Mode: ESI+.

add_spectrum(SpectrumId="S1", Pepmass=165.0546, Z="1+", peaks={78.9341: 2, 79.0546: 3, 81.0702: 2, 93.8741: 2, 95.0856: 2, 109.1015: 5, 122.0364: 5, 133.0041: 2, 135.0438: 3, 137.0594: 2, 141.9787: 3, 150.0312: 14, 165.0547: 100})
The ion is C9H9O3+. Confidence 1.00. Eluted at 301 s.
Fragment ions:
- 79.0546: C6H7+
- 81.0702: C6H9+
- 122.0364: C7H6O2+•
- 135.0438: C8H7O2+
- 137.0594: C8H9O2+
- 150.0312: C8H6O3+•
- 165.0547: C9H9O3+ (precursor)

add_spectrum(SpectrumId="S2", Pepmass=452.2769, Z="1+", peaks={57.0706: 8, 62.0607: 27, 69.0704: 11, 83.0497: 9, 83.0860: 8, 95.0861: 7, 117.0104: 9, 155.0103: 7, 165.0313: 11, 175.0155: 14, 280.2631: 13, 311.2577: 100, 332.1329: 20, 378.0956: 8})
LPE 16:1, C21H42NO7P, [M+H]+; lysophosphatidylethanolamine by its class-specific fragments. Eluted at 301 s.
Fragment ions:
- 57.0706: C4H9+
- 62.0607: C2H8NO+
- 69.0704: C5H9+
- 83.0497: C5H7O+
- 83.0860: C6H11+
- 95.0861: C7H11+
- 155.0103: C3H8O5P+
- 165.0313: C5H10O4P+
- 175.0155: C6H8O4P+
- 280.2631: C18H34NO+

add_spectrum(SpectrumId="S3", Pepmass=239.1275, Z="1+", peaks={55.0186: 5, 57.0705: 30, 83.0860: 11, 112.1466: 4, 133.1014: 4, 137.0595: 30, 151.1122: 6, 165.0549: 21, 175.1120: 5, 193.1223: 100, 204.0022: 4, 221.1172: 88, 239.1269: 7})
Ion C13H19O4+, likely [M+H]+ of C13H18O4; structure open. Confidence 0.97. Eluted at 307 s.
Fragment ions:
- 55.0186: C3H3O+
- 57.0705: C4H9+
- 83.0860: C6H11+
- 133.1014: C10H13+
- 137.0595: C8H9O2+
- 151.1122: C10H15O+
- 165.0549: C9H9O3+
- 175.1120: C12H15O+
- 193.1223: C12H17O2+
- 221.1172: C13H17O3+
- 239.1269: C13H19O4+ (precursor)

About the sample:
Source: Escherichia coli
Acquired on: Q Exactive HF
Sample metadata: genotype: wild type; material: cell extract; treatment: no protein control; strain: BW25113; extract: ethyl acetate, resuspended in 50% methanol
Dataset: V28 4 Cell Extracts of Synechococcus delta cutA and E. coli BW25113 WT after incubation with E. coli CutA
Keywords: Pulldown, CutA
Repository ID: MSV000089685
